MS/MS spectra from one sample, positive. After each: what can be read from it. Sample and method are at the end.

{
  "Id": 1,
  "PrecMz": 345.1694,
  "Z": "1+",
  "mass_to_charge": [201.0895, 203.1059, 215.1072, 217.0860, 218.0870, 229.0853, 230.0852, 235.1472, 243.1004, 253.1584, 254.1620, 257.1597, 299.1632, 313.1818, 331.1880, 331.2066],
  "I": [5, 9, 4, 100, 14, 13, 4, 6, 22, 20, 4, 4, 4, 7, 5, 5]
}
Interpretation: Ion formula C20H25O5+; adduct and structure open. Observed at 4.9 min.
Peaks: m/z 253.1584 C18H21O+ (loss of C2H4O4); m/z 243.1004 C15H15O3+ (loss of C5H10O2); m/z 235.1472 C18H19+ (loss of C2H6O5); m/z 229.0853 C14H13O3+ (loss of C6H12O2); m/z 217.0860 C13H13O3+ (loss of C7H12O2); m/z 203.1059 C13H15O2+ (loss of C7H10O3)

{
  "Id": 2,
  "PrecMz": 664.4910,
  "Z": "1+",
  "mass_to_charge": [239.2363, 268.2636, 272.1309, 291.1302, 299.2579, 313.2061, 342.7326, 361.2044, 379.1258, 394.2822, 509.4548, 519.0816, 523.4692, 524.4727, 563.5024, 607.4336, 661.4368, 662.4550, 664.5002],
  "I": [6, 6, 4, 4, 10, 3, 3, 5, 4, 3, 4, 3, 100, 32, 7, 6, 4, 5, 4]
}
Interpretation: Level 3: PE 30:0 | C35H70NO8P | [M+H]+. Observed at 8.5 min.
Peaks: m/z 607.4336 C32H64O8P+ (loss of C3H7N); m/z 523.4692 C33H63O4+ (loss of C2H8NO4P); m/z 299.2579 C18H35O3+; m/z 268.2636 C17H34NO+; m/z 239.2363 C16H31O+

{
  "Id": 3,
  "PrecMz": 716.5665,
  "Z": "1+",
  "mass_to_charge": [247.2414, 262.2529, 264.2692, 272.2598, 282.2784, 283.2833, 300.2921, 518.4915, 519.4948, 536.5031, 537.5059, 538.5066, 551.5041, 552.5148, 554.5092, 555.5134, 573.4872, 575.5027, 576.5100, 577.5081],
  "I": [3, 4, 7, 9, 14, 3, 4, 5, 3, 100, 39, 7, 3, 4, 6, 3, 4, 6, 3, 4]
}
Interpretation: C40H78NO9+; most likely C40H77NO9 as [M+H]+. No structure assigned. Observed at 9.6 min.
Peaks: m/z 575.5027 C37H67O4+ (loss of C3H11NO5); m/z 536.5031 C34H66NO3+ (loss of C6H12O6); m/z 518.4915 C34H64NO2+ (loss of C6H14O7); m/z 282.2784 C18H36NO+; m/z 264.2692 C18H34N+

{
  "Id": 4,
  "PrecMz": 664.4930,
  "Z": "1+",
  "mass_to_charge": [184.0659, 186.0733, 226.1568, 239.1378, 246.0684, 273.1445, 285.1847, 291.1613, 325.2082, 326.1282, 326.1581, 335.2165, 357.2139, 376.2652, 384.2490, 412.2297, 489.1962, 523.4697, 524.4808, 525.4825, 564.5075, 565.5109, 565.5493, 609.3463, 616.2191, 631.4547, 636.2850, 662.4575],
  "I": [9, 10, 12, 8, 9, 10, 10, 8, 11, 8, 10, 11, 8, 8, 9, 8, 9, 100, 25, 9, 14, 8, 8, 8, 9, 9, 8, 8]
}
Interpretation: [M+H]+ of PE 30:0, C35H70NO8P (rule-based lipid annotation). Observed at 7.4 min.
Peaks: m/z 523.4697 C33H63O4+ (loss of C2H8NO4P); m/z 384.2490 C17H39NO6P+; m/z 285.1847 C19H25O2+; m/z 226.1568 C9H25NO3P+

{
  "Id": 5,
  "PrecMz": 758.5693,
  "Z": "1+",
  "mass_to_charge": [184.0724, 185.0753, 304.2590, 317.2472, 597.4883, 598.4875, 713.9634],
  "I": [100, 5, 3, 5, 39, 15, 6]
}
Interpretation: phosphatidylcholine; PC 34:2; C42H80NO8P; [M+H]+. Observed at 8.7 min.
Peaks: m/z 597.4883 C39H65O4+ (loss of C3H16NO4P); m/z 317.2472 C21H33O2+; m/z 184.0724 C5H15NO4P+

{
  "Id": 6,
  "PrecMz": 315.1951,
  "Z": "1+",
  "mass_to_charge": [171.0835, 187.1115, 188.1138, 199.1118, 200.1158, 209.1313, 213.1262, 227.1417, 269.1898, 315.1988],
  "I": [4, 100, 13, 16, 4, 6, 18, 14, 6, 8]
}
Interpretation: Level 2: 1,4a-dimethyl-9-oxo-7-propan-2-yl-3,4,10,10a-tetrahydro-2H-phenanthrene-1-carboxylic acid | C20H26O3 | [M+H]+ | CC(C)c1ccc2c(c1)C(=O)CC1C(C)(C(=O)O)CCCC21C. Observed at 6.3 min.
Peaks: m/z 315.1988 C20H27O3+ (precursor); m/z 269.1898 C19H25O+ (loss of CH2O2); m/z 227.1417 C16H19O+ (loss of C4H8O2); m/z 213.1262 C15H17O+ (loss of C5H10O2); m/z 209.1313 C16H17+ (loss of C4H10O3); m/z 199.1118 C14H15O+ (loss of C6H12O2); m/z 187.1115 C13H15O+ (loss of C7H12O2)

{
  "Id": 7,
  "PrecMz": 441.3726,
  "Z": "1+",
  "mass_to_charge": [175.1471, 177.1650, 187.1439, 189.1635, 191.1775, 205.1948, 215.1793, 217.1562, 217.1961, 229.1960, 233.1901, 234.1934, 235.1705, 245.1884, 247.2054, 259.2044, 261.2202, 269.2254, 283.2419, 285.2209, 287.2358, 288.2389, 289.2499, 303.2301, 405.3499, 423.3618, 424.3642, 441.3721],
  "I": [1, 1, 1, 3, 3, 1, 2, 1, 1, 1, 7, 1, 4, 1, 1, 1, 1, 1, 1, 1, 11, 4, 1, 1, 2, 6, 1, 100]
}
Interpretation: Ion formula C30H49O2+; adduct and structure open. Observed at 9.0 min.
Peaks: m/z 441.3721 C30H49O2+ (precursor); m/z 423.3618 C30H47O+ (loss of H2O); m/z 405.3499 C30H45+ (loss of 2 H2O); m/z 287.2358 C20H31O+ (loss of C10H18O); m/z 285.2209 C20H29O+ (loss of C10H20O); m/z 283.2419 C21H31+ (loss of C9H18O2); m/z 269.2254 C20H29+ (loss of C10H20O2); m/z 261.2202 C18H29O+ (loss of C12H20O); m/z 259.2044 C18H27O+ (loss of C12H22O); m/z 247.2054 C17H27O+ (loss of C13H22O); m/z 233.1901 C16H25O+; m/z 215.1793 C16H23+; m/z 205.1948 C15H25+; m/z 189.1635 C14H21+; m/z 175.1471 C13H19+

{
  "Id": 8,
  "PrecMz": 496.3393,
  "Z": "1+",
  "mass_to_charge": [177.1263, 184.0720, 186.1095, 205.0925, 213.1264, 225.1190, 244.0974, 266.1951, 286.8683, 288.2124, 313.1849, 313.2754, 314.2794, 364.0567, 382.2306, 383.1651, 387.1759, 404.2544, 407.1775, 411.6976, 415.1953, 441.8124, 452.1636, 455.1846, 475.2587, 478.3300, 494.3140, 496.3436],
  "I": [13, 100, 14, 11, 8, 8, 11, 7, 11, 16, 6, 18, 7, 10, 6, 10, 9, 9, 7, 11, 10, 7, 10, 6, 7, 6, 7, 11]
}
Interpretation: Ion formula C24H51NO7P+; adduct and structure open. Observed at 6.4 min.
Peaks: m/z 496.3436 C24H51NO7P+ (precursor); m/z 478.3300 C24H49NO6P+ (loss of H2O); m/z 313.2754 C22H35N+•; m/z 213.1264 C15H17O+; m/z 184.0720 C9H12O4+•; m/z 177.1263 C12H17O+

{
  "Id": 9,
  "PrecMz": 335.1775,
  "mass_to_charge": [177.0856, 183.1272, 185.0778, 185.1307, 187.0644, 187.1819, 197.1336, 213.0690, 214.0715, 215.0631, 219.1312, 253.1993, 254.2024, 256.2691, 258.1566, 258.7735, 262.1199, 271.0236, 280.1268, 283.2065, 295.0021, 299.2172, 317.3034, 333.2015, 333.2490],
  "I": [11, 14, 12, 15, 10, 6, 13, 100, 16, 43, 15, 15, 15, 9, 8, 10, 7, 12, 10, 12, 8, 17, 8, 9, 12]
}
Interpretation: Unknown. Observed at 6.5 min.

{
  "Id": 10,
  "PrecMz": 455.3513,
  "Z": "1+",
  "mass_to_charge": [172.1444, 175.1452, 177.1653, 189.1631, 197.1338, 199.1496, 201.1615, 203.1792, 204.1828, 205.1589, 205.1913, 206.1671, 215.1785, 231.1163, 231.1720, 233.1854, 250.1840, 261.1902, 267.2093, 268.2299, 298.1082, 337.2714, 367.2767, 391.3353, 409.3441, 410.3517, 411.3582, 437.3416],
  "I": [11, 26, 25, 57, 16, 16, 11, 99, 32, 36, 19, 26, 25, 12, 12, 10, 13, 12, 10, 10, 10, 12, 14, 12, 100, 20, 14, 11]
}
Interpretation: Ion formula C30H47O3+; adduct and structure open. Observed at 6.7 min.
Peaks: m/z 437.3416 C30H45O2+ (loss of H2O); m/z 409.3441 C29H45O+ (loss of CH2O2); m/z 391.3353 C29H43+ (loss of CH2O2 + H2O); m/z 267.2093 C20H27+ (loss of C10H20O3); m/z 231.1163 C18H15+; m/z 215.1785 C16H23+; m/z 206.1671 C14H22O+•; m/z 205.1589 C14H21O+; m/z 203.1792 C15H23+; m/z 189.1631 C14H21+
Candidates, with the chance of each: Hederagenin, CC1(C)CCC2(C(=O)O)CCC3(C)C(=CCC4C5(C)CCC(O)C(C)(CO)C5CCC43C)C2C1 as [M+H-H2O]+: 11%; oleanonic acid, CC1(C)CCC2(C(=O)O)CCC3(C)C(=CCC4C5(C)CCC(=O)C(C)(C)C5CCC43C)C2C1 as [M+H]+: 5%; Corosolic acid, CC1CCC2(C(=O)O)CCC3(C)C(=CCC4C5(C)CC(O)C(O)C(C)(C)C5CCC43C)C2C1C as [M+H-H2O]+: 5%; Maslinic acid, CC1(C)CCC2(C(=O)O)CCC3(C)C(=CCC4C5(C)CC(O)C(O)C(C)(C)C5CCC43C)C2C1 as [M+H-H2O]+: 4%; other: 75%

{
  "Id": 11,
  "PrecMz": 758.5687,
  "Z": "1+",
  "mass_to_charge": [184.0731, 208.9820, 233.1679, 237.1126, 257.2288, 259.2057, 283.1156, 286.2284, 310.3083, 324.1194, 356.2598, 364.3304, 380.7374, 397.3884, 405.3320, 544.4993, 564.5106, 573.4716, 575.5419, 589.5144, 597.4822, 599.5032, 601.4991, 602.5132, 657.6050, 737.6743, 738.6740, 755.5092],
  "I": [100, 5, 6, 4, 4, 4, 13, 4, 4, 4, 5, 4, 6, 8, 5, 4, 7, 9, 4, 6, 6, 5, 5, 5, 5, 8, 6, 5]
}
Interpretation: Lipid: PC 34:2 (C42H80NO8P, [M+H]+). Observed at 9.4 min.
Peaks: m/z 602.5132 C38H68NO4+ (loss of C4H13O4P); m/z 599.5032 C39H67O4+ (loss of C3H14NO4P); m/z 597.4822 C32H70O7P+ (loss of C10H11NO); m/z 564.5106 C32H71NO4P+ (loss of C10H10O4); m/z 356.2598 C23H34NO2+; m/z 324.1194 C12H23NO7P+; m/z 259.2057 C18H27O+; m/z 237.1126 C13H17O4+; m/z 184.0731 C5H15NO4P+

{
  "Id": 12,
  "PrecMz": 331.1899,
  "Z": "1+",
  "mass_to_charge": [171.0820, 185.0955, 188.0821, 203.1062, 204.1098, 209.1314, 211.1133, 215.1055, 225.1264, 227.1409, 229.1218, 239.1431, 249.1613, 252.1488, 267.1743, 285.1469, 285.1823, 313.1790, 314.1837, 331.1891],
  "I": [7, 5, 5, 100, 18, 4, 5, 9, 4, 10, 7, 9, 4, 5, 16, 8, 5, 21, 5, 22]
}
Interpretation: Ion formula C20H27O4+; adduct and structure open. Likely class: Prenol lipids. Observed at 4.9 min.
Peaks: m/z 331.1891 C20H27O4+ (precursor); m/z 313.1790 C20H25O3+ (loss of H2O); m/z 285.1469 C18H21O3+ (loss of C2H6O); m/z 267.1743 C19H23O+ (loss of CH2O2 + H2O); m/z 239.1431 C17H19O+ (loss of C3H8O3); m/z 229.1218 C15H17O2+ (loss of C5H10O2); m/z 215.1055 C14H15O2+ (loss of C6H12O2); m/z 203.1062 C13H15O2+ (loss of C7H12O2); m/z 185.0955 C13H13O+ (loss of C7H14O3)

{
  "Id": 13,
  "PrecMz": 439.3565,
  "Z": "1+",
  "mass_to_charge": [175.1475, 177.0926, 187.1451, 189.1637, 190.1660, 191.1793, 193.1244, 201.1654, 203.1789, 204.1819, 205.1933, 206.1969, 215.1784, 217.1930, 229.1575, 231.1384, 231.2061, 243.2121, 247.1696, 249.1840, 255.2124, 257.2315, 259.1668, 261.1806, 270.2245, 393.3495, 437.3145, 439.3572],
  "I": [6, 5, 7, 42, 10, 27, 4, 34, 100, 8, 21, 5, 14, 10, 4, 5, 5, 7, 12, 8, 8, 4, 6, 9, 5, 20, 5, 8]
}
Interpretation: Ion formula C30H47O2+; adduct and structure open. Observed at 7.9 min.
Peaks: m/z 439.3572 C30H47O2+ (precursor); m/z 393.3495 C29H45+ (loss of CH2O2); m/z 249.1840 C16H25O2+ (loss of C14H22); m/z 247.1696 C16H23O2+ (loss of C14H24); m/z 231.1384 C15H19O2+; m/z 229.1575 C16H21O+; m/z 215.1784 C16H23+; m/z 203.1789 C15H23+; m/z 191.1793 C14H23+; m/z 189.1637 C14H21+; m/z 175.1475 C13H19+

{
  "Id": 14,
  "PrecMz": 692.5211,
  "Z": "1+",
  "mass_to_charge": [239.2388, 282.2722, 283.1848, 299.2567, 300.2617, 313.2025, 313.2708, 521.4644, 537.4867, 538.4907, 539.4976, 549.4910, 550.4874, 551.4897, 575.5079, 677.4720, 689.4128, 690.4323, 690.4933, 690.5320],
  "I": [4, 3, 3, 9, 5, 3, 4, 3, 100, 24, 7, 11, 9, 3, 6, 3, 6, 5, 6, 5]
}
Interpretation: Ion formula C37H75NO8P+; adduct and structure open. Observed at 9.1 min.
Peaks: m/z 537.4867 C34H65O4+ (loss of C3H10NO4P); m/z 299.2567 C18H35O3+

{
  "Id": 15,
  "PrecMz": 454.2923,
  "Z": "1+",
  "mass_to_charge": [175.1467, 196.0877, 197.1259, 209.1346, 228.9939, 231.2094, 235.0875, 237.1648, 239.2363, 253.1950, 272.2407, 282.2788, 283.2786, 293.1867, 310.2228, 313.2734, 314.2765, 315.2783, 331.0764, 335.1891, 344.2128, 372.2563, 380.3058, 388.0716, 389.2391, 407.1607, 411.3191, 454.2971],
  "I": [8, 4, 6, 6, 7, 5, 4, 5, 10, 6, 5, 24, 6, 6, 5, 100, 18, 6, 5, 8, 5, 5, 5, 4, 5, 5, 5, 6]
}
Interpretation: lysophosphatidylethanolamine; LPE 16:0; C21H44NO7P; [M+H]+. Observed at 6.5 min.
Peaks: m/z 454.2971 C21H45NO7P+ (precursor); m/z 313.2734 C19H37O3+ (loss of C2H8NO4P); m/z 293.1867 C14H30O4P+ (loss of C7H15NO3); m/z 282.2788 C18H36NO+ (loss of C3H9O6P); m/z 239.2363 C16H31O+

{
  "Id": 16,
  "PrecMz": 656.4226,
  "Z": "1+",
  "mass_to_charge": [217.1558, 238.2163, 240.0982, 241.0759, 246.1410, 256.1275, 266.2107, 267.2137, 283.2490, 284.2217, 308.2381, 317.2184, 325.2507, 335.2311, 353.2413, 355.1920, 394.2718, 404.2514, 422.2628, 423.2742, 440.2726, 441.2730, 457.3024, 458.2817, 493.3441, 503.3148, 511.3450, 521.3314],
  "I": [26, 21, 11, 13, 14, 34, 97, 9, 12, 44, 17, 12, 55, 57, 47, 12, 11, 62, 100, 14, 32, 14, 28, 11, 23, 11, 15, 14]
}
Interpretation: C32H58N5O9+; most likely C32H57N5O9 as [M+H]+. No structure assigned. Observed at 6.8 min.
Peaks: m/z 521.3314 C27H45N4O6+ (loss of C5H13NO3); m/z 493.3441 C31H45N2O3+ (loss of CH13N3O6); m/z 458.2817 C17H40N5O9+ (loss of C15H18); m/z 457.3024 C22H41N4O6+ (loss of C10H17NO3); m/z 423.2742 C24H39O6+; m/z 422.2628 C22H36N3O5+; m/z 394.2718 C23H38O5+•; m/z 355.1920 C23H23N4+; m/z 317.2184 C14H29N4O4+; m/z 308.2381 C22H30N+; m/z 284.2217 C16H30NO3+; m/z 283.2490 C15H31N4O+; m/z 266.2107 C16H28NO2+; m/z 246.1410 C19H18+•; m/z 241.0759 C17H9N2+; m/z 240.0982 C10H14N3O4+; m/z 238.2163 C15H28NO+
Candidates for C32H57N5O9 [M+H]+, with the chance of each: Stephensiolide G, CCCCCCCCCCCC(=O)NC1C(=O)NC(CO)C(=O)NC(CO)C(=O)NC(C(C)C)C(=O)NC(C(C)C)C(=O)OC1C: 18%; other: 82%

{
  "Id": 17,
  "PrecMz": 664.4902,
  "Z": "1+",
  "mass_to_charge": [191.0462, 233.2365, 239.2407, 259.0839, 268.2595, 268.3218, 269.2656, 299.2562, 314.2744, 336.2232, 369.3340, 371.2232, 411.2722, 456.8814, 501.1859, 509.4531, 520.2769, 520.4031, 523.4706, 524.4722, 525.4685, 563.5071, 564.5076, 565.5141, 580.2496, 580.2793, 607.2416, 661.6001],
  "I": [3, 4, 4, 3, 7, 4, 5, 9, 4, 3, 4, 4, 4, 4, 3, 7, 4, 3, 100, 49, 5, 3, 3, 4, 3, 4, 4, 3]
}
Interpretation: [M+H]+ of PE 30:0, C35H70NO8P (rule-based lipid annotation). Sum composition; the individual chains are not resolved. Observed at 8.4 min.
Peaks: m/z 523.4706 C33H63O4+ (loss of C2H8NO4P)

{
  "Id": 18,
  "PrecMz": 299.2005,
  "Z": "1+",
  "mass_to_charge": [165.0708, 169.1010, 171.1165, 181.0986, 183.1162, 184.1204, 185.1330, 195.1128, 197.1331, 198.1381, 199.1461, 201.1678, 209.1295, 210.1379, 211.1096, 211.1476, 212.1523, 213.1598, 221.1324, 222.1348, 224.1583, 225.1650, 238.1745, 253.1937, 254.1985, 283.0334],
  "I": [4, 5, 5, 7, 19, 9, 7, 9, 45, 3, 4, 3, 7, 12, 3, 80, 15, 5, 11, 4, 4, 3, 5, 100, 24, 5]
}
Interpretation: Ion formula C20H27O2+; adduct and structure open. Observed at 6.2 min.
Peaks: m/z 253.1937 C19H25+ (loss of CH2O2); m/z 221.1324 C17H17+ (loss of C3H10O2); m/z 211.1476 C16H19+ (loss of C4H8O2); m/z 197.1331 C15H17+ (loss of C5H10O2); m/z 185.1330 C14H17+ (loss of C6H10O2); m/z 183.1162 C14H15+ (loss of C6H12O2); m/z 171.1165 C13H15+ (loss of C7H12O2); m/z 169.1010 C13H13+ (loss of C7H14O2)

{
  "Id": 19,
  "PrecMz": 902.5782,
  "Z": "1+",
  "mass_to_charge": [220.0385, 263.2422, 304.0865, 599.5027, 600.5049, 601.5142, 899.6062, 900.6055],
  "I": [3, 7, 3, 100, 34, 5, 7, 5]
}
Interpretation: Ion formula C47H85NO13P+; adduct and structure open. Observed at 9.7 min.
Peaks: m/z 599.5027 C39H67O4+

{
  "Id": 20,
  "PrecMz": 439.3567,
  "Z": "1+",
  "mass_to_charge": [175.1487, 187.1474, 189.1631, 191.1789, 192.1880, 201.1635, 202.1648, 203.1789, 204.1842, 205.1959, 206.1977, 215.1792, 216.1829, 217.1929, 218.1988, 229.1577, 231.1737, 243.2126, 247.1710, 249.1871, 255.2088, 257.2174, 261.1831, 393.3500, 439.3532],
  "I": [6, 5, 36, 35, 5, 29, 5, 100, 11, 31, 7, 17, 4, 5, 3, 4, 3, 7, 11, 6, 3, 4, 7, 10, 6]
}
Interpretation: Ion formula C30H47O2+; adduct and structure open. Likely class: Prenol lipids. Observed at 7.9 min.
Peaks: m/z 439.3532 C30H47O2+ (precursor); m/z 393.3500 C29H45+ (loss of CH2O2); m/z 229.1577 C16H21O+; m/z 215.1792 C16H23+; m/z 203.1789 C15H23+; m/z 201.1635 C15H21+; m/z 191.1789 C14H23+; m/z 189.1631 C14H21+; m/z 187.1474 C14H19+; m/z 175.1487 C13H19+

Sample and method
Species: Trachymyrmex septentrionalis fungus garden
MS platform: maXis
Study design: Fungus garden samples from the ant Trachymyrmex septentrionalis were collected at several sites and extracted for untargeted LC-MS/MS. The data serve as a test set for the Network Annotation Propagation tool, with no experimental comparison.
Method: C18 reversed phase, ESI, maXis Q-TOF
Extract: dichloromethane/methanol
Material: fungus garden
Data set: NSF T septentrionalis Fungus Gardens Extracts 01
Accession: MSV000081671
